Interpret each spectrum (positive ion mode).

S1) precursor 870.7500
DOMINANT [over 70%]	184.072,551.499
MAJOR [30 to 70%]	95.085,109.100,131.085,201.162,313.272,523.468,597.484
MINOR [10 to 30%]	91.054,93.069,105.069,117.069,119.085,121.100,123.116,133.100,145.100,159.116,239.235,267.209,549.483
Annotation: Lipid: TG 52:5 (C55H96O6, [M+NH4]+). Only the total of carbons and double bonds is known. RT 66.5 min.
Fragment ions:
  91.054 C7H7+
  93.069 C7H9+
  95.085 C7H11+
  105.069 C8H9+
  109.100 C8H13+
  117.069 C9H9+
  119.085 C9H11+
  121.100 C9H13+
  123.116 C9H15+
  131.085 C10H11+
  133.100 C10H13+
  145.100 C11H13+
  159.116 C12H15+
  201.162 C15H21+
  239.235 C16H31O+
  267.209 C20H27+
  313.272 C19H37O3+
  523.468 C33H63O4+
  549.483 C35H65O4+
  551.499 C35H67O4+
  597.484 C39H65O4+

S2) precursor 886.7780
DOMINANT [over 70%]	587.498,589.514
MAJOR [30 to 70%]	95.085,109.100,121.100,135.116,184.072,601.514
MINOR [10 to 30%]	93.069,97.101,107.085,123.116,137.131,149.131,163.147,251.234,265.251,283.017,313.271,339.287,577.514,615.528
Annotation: Lipid: TG 53:4 (C56H100O6, [M+NH4]+). Only the total of carbons and double bonds is known. RT 67.1 min.
Fragment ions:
  93.069 C7H9+
  95.085 C7H11+
  97.101 C7H13+
  107.085 C8H11+
  109.100 C8H13+
  121.100 C9H13+
  123.116 C9H15+
  135.116 C10H15+
  137.131 C10H17+
  149.131 C11H17+
  163.147 C12H19+
  251.234 C17H31O+
  265.251 C18H33O+
  313.271 C19H37O3+
  339.287 C21H39O3+
  577.514 C37H69O4+
  587.498 C38H67O4+
  589.514 C38H69O4+
  601.514 C39H69O4+
  615.528 C40H71O4+

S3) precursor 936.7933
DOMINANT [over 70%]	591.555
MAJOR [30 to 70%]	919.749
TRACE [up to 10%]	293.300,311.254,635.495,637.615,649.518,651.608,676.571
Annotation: Ion formula C60H106NO6+; adduct and structure open. Likely class: Glycerolipids. (p = 0.96). RT 67.9 min.

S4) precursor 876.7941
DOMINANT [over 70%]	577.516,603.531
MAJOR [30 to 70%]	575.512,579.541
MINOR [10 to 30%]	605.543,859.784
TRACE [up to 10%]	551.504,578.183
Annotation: triacylglycerol; TG 52:2; C55H102O6; [M+NH4]+. RT 69.5 min.
Fragment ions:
  577.516 C37H69O4+
  603.531 C39H71O4+

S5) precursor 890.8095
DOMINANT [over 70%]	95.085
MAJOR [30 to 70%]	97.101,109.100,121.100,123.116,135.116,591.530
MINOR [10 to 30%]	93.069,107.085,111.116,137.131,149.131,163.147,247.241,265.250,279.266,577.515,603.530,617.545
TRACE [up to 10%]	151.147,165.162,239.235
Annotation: triacylglycerol; TG 53:2; C56H104O6; [M+NH4]+. Sum composition; the individual chains are not resolved. RT 69.5 min.
Fragment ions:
  93.069 C7H9+
  95.085 C7H11+
  97.101 C7H13+
  107.085 C8H11+
  109.100 C8H13+
  111.116 C8H15+
  121.100 C9H13+
  123.116 C9H15+
  135.116 C10H15+
  137.131 C10H17+
  149.131 C11H17+
  151.147 C11H19+
  163.147 C12H19+
  165.162 C12H21+
  239.235 C16H31O+
  247.241 C18H31+
  265.250 C18H33O+
  279.266 C19H35O+
  577.515 C37H69O4+
  591.530 C38H71O4+
  603.530 C39H71O4+
  617.545 C40H73O4+

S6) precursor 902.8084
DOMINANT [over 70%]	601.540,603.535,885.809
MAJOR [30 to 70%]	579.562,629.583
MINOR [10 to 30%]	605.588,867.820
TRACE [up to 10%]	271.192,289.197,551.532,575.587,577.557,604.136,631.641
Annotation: Ion formula C57H108NO6+; adduct and structure open. (p = 1.00). RT 69.8 min.
Fragment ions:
  601.540 C39H71NO3+•
  629.583 C42H77O3+
  885.809 C57H107NO5+•

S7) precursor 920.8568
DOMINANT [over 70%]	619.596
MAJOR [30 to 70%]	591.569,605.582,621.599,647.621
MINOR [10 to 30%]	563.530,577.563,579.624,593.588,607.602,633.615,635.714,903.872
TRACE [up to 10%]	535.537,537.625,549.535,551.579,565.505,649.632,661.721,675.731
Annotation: Ion formula C58H114NO6+; adduct and structure open. Likely class: Glycerolipids. (p = 0.93). RT 72.5 min.
Fragment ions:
  591.569 C39H75O3+
  605.582 C40H77O3+
  619.596 C41H79O3+
  633.615 C42H81O3+
  675.731 C47H95O+

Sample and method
Organism or sample type: Homo sapiens
Acquired on: LTQ Orbitrap Velos
Preparation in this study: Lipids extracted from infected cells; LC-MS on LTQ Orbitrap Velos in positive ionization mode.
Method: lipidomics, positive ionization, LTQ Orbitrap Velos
Strain: 2B4
Material: cells
Time: 24 h post-infection
Dose: MOI 5
Treatment: icSARS-CoV infection
Project: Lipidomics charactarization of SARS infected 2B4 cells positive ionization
